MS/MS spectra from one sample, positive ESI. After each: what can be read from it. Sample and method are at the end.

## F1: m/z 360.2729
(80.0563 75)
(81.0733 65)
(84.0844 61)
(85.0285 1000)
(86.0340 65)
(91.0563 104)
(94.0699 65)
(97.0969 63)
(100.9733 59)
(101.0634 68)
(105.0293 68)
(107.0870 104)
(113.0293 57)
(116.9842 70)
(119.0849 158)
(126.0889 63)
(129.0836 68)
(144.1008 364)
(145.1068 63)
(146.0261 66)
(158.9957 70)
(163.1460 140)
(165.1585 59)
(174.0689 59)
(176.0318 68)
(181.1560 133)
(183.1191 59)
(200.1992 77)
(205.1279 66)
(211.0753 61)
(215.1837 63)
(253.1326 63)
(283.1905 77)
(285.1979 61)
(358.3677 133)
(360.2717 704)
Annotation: acylcarnitine; CAR 12:0;O; C19H37NO5; [M+H]+. It comes off at 154 s.
Fragment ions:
- m/z 85.0285 C4H5O2+
- m/z 119.0849 C9H11+
- m/z 144.1008 C7H14NO2+
- m/z 200.1992 C12H26NO+
- m/z 283.1905 C16H27O4+
- m/z 360.2717 precursor

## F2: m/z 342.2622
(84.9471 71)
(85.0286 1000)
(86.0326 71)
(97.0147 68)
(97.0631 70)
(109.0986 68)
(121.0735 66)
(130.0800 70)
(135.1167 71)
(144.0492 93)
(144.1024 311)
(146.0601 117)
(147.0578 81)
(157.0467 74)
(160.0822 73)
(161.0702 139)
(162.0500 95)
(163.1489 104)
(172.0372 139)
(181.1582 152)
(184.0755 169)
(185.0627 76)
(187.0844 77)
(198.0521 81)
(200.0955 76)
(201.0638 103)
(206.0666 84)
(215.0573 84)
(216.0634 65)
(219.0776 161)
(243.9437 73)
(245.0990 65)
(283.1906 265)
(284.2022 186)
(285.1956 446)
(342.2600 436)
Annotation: Lipid: CAR 12:1 (C19H35NO4, [M+H]+). It comes off at 164 s.
Fragment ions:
- m/z 85.0286 C4H5O2+
- m/z 135.1167 C10H15+
- m/z 146.0601 C9H8NO+
- m/z 181.1582 C12H21O+
- m/z 283.1906 C16H27O4+
- m/z 342.2600 precursor

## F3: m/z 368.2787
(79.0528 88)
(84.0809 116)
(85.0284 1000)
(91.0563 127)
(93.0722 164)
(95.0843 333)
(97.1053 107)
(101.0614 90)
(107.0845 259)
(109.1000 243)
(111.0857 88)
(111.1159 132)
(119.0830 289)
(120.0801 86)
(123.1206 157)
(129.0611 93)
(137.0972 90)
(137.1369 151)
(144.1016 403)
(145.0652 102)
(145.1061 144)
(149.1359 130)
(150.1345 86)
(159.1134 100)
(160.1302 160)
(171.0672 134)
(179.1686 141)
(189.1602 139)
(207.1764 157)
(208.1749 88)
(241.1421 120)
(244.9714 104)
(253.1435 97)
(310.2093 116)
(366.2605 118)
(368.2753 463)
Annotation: The ion is C21H38NO4+. It comes off at 169 s.
Fragment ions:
- m/z 84.0809 C5H10N+
- m/z 85.0284 C4H5O2+
- m/z 95.0843 C7H11+
- m/z 107.0845 C8H11+
- m/z 109.1000 C8H13+
- m/z 111.1159 C8H15+
- m/z 120.0801 C8H10N+
- m/z 144.1016 C7H14NO2+
- m/z 145.0652 C10H9O+
- m/z 241.1421 C13H21O4+
- m/z 253.1435 C14H21O4+
- m/z 368.2753 precursor

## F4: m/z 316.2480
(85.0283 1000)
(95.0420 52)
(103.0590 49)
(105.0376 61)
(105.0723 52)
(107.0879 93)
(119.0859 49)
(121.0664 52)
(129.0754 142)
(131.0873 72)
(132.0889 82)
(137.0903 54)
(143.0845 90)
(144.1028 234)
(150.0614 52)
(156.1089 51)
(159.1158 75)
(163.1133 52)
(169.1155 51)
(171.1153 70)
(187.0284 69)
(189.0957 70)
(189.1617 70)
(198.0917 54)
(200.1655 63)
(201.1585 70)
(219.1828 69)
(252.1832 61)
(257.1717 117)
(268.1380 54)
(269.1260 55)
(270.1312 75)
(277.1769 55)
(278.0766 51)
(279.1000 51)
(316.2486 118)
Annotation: [M+H]+ of CAR 10:0, C17H33NO4 (rule-based lipid annotation). It comes off at 157 s.
Fragment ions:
- m/z 85.0283 C4H5O2+
- m/z 119.0859 C9H11+
- m/z 143.0845 C11H11+
- m/z 159.1158 C12H15+
- m/z 171.1153 C13H15+
- m/z 316.2486 precursor

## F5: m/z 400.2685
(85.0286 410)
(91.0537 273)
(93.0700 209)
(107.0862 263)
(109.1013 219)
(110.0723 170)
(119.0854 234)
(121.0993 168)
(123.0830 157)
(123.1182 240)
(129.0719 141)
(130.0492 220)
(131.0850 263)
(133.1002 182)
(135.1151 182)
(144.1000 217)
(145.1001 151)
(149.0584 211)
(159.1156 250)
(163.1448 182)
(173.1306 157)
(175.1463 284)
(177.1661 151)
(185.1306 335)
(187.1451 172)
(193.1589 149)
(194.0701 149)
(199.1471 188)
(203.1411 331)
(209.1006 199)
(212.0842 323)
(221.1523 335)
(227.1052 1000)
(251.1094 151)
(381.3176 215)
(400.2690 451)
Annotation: Fragments are those of a acylcarnitine. Mass fits CAR 14:2;O2, C21H37NO6, as [M+H]+. Only the carbons, unsaturation and extra oxygens of the chain are known. It comes off at 142 s.
Fragment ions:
- m/z 85.0286 C4H5O2+
- m/z 91.0537 C7H7+
- m/z 93.0700 C7H9+
- m/z 109.1013 C8H13+
- m/z 119.0854 C9H11+
- m/z 130.0492 C5H8NO3+
- m/z 131.0850 C10H11+
- m/z 133.1002 C10H13+
- m/z 145.1001 C11H13+
- m/z 149.0584 C9H9O2+
- m/z 159.1156 C12H15+
- m/z 185.1306 C14H17+
- m/z 193.1589 C13H21O+
- m/z 199.1471 C15H19+
- m/z 203.1411 C14H19O+
- m/z 209.1006 C8H17O6+
- m/z 221.1523 C14H21O2+
- m/z 400.2690 precursor

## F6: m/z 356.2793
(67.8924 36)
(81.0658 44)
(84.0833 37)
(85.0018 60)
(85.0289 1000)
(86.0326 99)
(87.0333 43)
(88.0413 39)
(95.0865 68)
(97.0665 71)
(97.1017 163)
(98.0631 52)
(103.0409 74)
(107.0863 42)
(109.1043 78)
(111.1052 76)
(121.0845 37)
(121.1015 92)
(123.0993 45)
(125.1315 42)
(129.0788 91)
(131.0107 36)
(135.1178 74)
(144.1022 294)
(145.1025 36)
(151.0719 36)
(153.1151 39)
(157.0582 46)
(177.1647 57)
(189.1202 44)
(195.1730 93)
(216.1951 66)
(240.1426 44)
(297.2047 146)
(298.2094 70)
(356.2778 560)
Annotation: Fragments are those of a acylcarnitine. Mass fits CAR 13:1, C20H37NO4, as [M+H]+. It comes off at 180 s.
Fragment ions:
- m/z 85.0289 C4H5O2+
- m/z 97.1017 C7H13+
- m/z 121.1015 C9H13+
- m/z 125.1315 C9H17+
- m/z 144.1022 C7H14NO2+
- m/z 195.1730 C13H23O+
- m/z 216.1951 C12H26NO2+
- m/z 297.2047 C17H29O4+
- m/z 356.2778 precursor

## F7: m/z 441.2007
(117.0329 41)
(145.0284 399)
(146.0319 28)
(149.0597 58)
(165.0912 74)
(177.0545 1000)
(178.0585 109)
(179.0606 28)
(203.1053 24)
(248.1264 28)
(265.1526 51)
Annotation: Level 3: C24H28N2O6 | [M+H]+ | Diferuloyl putrescine or isomer | COc1cc(C=CC(=O)NCCCCNC(=O)C=Cc2ccc(O)c(OC)c2)ccc1O. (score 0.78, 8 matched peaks). It comes off at 132 s.
Fragment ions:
- m/z 117.0329 C8H5O+
- m/z 145.0284 C9H5O2+
- m/z 149.0597 C9H9O2+
- m/z 177.0545 C10H9O3+
- m/z 248.1264 C14H18NO3+
- m/z 265.1526 C14H21N2O3+

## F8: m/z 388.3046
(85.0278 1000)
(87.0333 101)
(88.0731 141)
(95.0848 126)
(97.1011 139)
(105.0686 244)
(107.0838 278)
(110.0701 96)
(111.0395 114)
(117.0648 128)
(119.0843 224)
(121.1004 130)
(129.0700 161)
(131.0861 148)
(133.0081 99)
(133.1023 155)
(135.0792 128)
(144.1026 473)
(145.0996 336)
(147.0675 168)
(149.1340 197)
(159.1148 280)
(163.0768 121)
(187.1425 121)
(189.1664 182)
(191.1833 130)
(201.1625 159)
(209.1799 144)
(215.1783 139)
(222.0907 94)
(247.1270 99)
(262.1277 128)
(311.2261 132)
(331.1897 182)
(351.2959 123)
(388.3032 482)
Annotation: CAR 14:0;O, C21H41NO5, [M+H]+; acylcarnitine by its class-specific fragments. It comes off at 179 s.
Fragment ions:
- m/z 85.0278 C4H5O2+
- m/z 95.0848 C7H11+
- m/z 97.1011 C7H13+
- m/z 105.0686 C8H9+
- m/z 119.0843 C9H11+
- m/z 121.1004 C9H13+
- m/z 129.0700 C10H9+
- m/z 135.0792 C9H11O+
- m/z 147.0675 C9H9NO+•
- m/z 201.1625 C15H21+
- m/z 388.3032 precursor

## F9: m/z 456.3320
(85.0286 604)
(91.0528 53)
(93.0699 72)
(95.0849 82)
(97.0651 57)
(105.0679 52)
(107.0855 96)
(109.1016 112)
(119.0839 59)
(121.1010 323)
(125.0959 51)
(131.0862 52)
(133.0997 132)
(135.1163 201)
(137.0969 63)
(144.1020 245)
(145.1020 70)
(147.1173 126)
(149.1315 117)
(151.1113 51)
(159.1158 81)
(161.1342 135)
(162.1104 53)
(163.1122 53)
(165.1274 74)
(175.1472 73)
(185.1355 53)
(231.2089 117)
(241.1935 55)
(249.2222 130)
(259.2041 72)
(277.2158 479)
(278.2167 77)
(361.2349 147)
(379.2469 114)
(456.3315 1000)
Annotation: [M+H]+ of CAR 18:2;O2, C25H45NO6 (rule-based lipid annotation). It comes off at 170 s.
Fragment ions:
- m/z 85.0286 C4H5O2+
- m/z 93.0699 C7H9+
- m/z 95.0849 C7H11+
- m/z 97.0651 C6H9O+
- m/z 107.0855 C8H11+
- m/z 109.1016 C8H13+
- m/z 121.1010 C9H13+
- m/z 125.0959 C8H13O+
- m/z 133.0997 C10H13+
- m/z 135.1163 C10H15+
- m/z 144.1020 C7H14NO2+
- m/z 147.1173 C11H15+
- m/z 149.1315 C11H17+
- m/z 151.1113 C10H15O+
- m/z 159.1158 C12H15+
- m/z 165.1274 C11H17O+
- m/z 175.1472 C13H19+
- m/z 231.2089 C17H27+
- m/z 241.1935 C18H25+
- m/z 277.2158 C18H29O2+
- m/z 361.2349 C22H33O4+
- m/z 379.2469 C22H35O5+
- m/z 456.3315 precursor

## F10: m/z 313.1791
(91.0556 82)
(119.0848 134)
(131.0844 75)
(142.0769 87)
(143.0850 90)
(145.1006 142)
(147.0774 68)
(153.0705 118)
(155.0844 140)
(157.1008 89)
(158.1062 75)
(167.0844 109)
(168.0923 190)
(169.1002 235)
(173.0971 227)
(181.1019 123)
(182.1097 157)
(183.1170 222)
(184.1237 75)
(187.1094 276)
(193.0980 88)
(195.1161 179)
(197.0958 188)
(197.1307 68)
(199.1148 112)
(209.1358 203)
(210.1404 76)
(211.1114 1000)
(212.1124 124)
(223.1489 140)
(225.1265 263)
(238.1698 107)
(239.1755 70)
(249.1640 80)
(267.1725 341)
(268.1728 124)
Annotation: C20H25O3+; most likely C20H24O3 as [M+H]+. No structure assigned. It comes off at 134 s.
Ranked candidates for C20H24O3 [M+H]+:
- CCc1c(C)ccc2c1C(=O)CC1C3(C)CCCC21COC3=O 0.26
- C=C(C)c1ccc2c(c1)C(=O)CC1C(C)(C(=O)O)CCCC21C (in silico) 0.08
- CCc1c(C)ccc2c1C(=O)CC1C3(C)CCCC21OCC3=O 0.04
- none of these 0.62
Fragment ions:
- m/z 119.0848 C9H11+
- m/z 131.0844 C10H11+
- m/z 143.0850 C11H11+
- m/z 145.1006 C11H13+
- m/z 155.0844 C12H11+
- m/z 157.1008 C12H13+
- m/z 167.0844 C13H11+
- m/z 168.0923 C13H12+•
- m/z 169.1002 C13H13+
- m/z 183.1170 C14H15+
- m/z 195.1161 C15H15+
- m/z 197.0958 C14H13O+
- m/z 197.1307 C15H17+
- m/z 211.1114 C15H15O+
- m/z 225.1265 C16H17O+
- m/z 238.1698 C18H22+•
- m/z 249.1640 C19H21+
- m/z 267.1725 C19H23O+

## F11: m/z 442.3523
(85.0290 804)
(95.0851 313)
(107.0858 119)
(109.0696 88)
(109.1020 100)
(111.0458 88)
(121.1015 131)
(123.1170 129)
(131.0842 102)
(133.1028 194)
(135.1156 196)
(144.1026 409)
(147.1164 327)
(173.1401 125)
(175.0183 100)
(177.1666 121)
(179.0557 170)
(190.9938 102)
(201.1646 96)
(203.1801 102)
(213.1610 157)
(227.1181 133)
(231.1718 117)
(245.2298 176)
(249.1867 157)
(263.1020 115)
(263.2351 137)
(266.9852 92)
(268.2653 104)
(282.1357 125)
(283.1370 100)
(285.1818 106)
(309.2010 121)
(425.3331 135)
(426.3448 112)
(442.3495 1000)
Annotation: acylcarnitine; CAR 18:1;O; C25H47NO5; [M+H]+. It comes off at 176 s.
Fragment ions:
- m/z 85.0290 C4H5O2+
- m/z 95.0851 C7H11+
- m/z 107.0858 C8H11+
- m/z 121.1015 C9H13+
- m/z 123.1170 C9H15+
- m/z 131.0842 C10H11+
- m/z 135.1156 C10H15+
- m/z 147.1164 C11H15+
- m/z 263.2351 C18H31O+
- m/z 442.3495 precursor

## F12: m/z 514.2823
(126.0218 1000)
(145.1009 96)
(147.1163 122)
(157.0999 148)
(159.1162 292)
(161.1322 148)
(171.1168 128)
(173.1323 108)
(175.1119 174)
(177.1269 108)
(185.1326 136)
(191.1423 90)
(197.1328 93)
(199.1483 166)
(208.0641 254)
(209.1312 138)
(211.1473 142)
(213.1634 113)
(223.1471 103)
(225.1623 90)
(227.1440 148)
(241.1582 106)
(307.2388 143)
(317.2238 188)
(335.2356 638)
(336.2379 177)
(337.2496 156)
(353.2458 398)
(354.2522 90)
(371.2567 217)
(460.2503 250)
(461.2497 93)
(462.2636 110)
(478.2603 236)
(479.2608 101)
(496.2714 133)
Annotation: C26H44NO7S+; most likely C26H43NO7S as [M+H]+. No structure assigned. It comes off at 130 s.
Ranked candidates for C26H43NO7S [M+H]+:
- CC(CCC(=O)NCCS(=O)(=O)O)C1CCC2C3C(=O)C(O)C4CC(O)CCC4(C)C3CCC12C (in silico) 0.12
- 7-oxo-taurodeoxycholate, CC(CCC(=O)NCCS(=O)(=O)O)C1CCC2C3C(=O)CC4CC(O)CCC4(C)C3CC(O)C12C 0.05
- none of these 0.83
Fragment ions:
- m/z 126.0218 C2H8NO3S+
- m/z 145.1009 C11H13+
- m/z 147.1163 C11H15+
- m/z 157.0999 C12H13+
- m/z 159.1162 C12H15+
- m/z 161.1322 C12H17+
- m/z 171.1168 C13H15+
- m/z 173.1323 C13H17+
- m/z 175.1119 C12H15O+
- m/z 177.1269 C12H17O+
- m/z 185.1326 C14H17+
- m/z 191.1423 C13H19O+
- m/z 197.1328 C15H17+
- m/z 199.1483 C15H19+
- m/z 208.0641 C7H14NO4S+
- m/z 209.1312 C16H17+
- m/z 211.1473 C16H19+
- m/z 213.1634 C16H21+
- m/z 223.1471 C17H19+
- m/z 225.1623 C17H21+
- m/z 241.1582 C17H21O+
- m/z 317.2238 C24H29+
- m/z 335.2356 C24H31O+
- m/z 337.2496 C24H33O+
- m/z 353.2458 C24H33O2+
- m/z 371.2567 C24H35O3+
- m/z 460.2503 C26H38NO4S+
- m/z 478.2603 C26H40NO5S+
- m/z 496.2714 C26H42NO6S+

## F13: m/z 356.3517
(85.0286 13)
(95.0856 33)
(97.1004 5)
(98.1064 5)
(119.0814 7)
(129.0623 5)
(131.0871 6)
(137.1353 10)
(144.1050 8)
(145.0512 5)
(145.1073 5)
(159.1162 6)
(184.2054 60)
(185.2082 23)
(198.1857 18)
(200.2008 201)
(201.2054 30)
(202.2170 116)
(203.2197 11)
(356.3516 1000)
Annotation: The ion is C22H46NO2+. It comes off at 146 s.
Fragment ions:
- m/z 85.0286 C4H5O2+
- m/z 95.0856 C7H11+
- m/z 184.2054 C12H26N+
- m/z 198.1857 C12H24NO+
- m/z 200.2008 C12H26NO+
- m/z 202.2170 C12H28NO+
- m/z 356.3516 precursor

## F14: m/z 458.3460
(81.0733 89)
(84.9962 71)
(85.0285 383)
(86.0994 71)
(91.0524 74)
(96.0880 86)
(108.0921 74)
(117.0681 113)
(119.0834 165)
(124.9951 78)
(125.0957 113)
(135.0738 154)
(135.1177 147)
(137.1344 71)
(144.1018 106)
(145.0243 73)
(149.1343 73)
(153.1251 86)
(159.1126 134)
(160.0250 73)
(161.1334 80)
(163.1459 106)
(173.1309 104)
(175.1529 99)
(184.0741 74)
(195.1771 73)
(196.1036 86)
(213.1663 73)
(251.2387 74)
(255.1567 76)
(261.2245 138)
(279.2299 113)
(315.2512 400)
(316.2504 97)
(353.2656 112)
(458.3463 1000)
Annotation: [M+H]+ of CAR 18:1;O2, C25H47NO6 (rule-based lipid annotation). It comes off at 183 s.
Fragment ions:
- m/z 85.0285 C4H5O2+
- m/z 125.0957 C8H13O+
- m/z 144.1018 C7H14NO2+
- m/z 173.1309 C13H17+
- m/z 184.0741 C12H10NO+
- m/z 255.1567 C14H23O4+
- m/z 279.2299 C18H31O2+
- m/z 315.2512 C18H35O4+
- m/z 353.2656 C21H37O4+
- m/z 458.3463 precursor

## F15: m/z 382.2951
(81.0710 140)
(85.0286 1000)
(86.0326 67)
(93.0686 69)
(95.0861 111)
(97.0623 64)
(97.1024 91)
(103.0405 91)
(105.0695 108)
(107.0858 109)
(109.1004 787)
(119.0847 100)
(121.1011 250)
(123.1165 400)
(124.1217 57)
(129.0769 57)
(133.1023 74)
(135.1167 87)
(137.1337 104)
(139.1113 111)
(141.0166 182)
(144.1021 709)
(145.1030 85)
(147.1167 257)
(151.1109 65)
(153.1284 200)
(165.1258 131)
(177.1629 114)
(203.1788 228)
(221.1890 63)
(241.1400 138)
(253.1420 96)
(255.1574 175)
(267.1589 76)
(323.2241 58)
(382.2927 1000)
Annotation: The ion is C22H40NO4+. It comes off at 183 s.
Fragment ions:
- m/z 85.0286 C4H5O2+
- m/z 93.0686 C7H9+
- m/z 95.0861 C7H11+
- m/z 105.0695 C8H9+
- m/z 107.0858 C8H11+
- m/z 109.1004 C8H13+
- m/z 119.0847 C9H11+
- m/z 121.1011 C9H13+
- m/z 123.1165 C9H15+
- m/z 135.1167 C10H15+
- m/z 139.1113 C9H15O+
- m/z 144.1021 C7H14NO2+
- m/z 147.1167 C11H15+
- m/z 151.1109 C10H15O+
- m/z 165.1258 C11H17O+
- m/z 177.1629 C13H21+
- m/z 203.1788 C15H23+
- m/z 221.1890 C15H25O+
- m/z 253.1420 C14H21O4+
- m/z 255.1574 C14H23O4+
- m/z 267.1589 C15H23O4+
- m/z 382.2927 precursor

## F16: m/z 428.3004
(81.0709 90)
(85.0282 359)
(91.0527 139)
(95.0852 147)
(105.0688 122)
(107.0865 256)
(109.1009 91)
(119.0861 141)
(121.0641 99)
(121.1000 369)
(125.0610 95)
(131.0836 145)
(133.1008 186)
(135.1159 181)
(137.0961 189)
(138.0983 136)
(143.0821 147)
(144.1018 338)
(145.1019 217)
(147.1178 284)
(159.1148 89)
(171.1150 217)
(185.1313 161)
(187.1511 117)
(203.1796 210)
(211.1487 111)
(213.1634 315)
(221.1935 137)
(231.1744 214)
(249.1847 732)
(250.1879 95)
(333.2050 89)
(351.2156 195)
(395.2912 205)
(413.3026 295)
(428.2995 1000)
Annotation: acylcarnitine; CAR 16:2;O2; C23H41NO6; [M+H]+. It comes off at 153 s.
Fragment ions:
- m/z 85.0282 C4H5O2+
- m/z 95.0852 C7H11+
- m/z 105.0688 C8H9+
- m/z 109.1009 C8H13+
- m/z 119.0861 C9H11+
- m/z 121.0641 C8H9O+
- m/z 121.1000 C9H13+
- m/z 133.1008 C10H13+
- m/z 135.1159 C10H15+
- m/z 137.0961 C9H13O+
- m/z 144.1018 C7H14NO2+
- m/z 185.1313 C14H17+
- m/z 203.1796 C15H23+
- m/z 213.1634 C16H21+
- m/z 231.1744 C16H23O+
- m/z 249.1847 C16H25O2+
- m/z 333.2050 C20H29O4+
- m/z 351.2156 C20H31O5+
- m/z 428.2995 precursor

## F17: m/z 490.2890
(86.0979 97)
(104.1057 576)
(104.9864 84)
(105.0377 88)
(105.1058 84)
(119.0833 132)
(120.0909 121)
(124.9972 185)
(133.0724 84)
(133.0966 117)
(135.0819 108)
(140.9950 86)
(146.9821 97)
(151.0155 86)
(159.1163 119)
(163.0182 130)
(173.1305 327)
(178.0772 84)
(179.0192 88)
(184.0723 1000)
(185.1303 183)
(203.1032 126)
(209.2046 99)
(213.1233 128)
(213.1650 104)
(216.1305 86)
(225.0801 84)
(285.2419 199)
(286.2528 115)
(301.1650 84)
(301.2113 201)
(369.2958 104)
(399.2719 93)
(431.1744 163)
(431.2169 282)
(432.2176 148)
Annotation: The ion is C22H46NNaO7P+. Class: Glycerophospholipids. It comes off at 184 s.
Fragment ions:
- m/z 104.1057 C5H14NO+
- m/z 146.9821 C2H5NaO4P+
- m/z 159.1163 C12H15+
- m/z 285.2419 C17H33O3+
- m/z 286.2528 C20H32N+
- m/z 369.2958 C20H42NaO4+
- m/z 431.2169 C19H37NaO7P+

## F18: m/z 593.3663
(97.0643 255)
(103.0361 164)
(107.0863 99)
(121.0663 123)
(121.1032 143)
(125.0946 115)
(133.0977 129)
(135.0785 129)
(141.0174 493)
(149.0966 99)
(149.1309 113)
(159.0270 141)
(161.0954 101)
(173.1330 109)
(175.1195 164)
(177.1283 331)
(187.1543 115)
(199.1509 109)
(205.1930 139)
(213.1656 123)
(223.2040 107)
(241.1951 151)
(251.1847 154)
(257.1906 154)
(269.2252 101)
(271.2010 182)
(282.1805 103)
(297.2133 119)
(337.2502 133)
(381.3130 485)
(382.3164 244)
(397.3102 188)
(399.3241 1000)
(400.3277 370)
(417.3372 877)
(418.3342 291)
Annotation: C33H53O9+; most likely C33H52O9 as [M+H]+. No structure assigned. Class: Steroids and steroid derivatives. It comes off at 171 s.
Fragment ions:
- m/z 97.0643 C6H9O+
- m/z 125.0946 C8H13O+
- m/z 141.0174 C6H5O4+
- m/z 149.1309 C11H17+
- m/z 161.0954 C11H13O+
- m/z 205.1930 C15H25+
- m/z 223.2040 C15H27O+
- m/z 241.1951 C18H25+
- m/z 251.1847 C12H27O5+
- m/z 257.1906 C18H25O+
- m/z 269.2252 C20H29+
- m/z 282.1805 C16H26O4+•
- m/z 337.2502 C24H33O+
- m/z 381.3130 C27H41O+
- m/z 397.3102 C27H41O2+
- m/z 399.3241 C27H43O2+
- m/z 417.3372 C27H45O3+

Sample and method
Species: Mus musculus
Instrument: impact
Genotype: ApoE knockout
Material: feces
Project: ApoE-Knockout Mice Hypoxia Antibiotics
MassIVE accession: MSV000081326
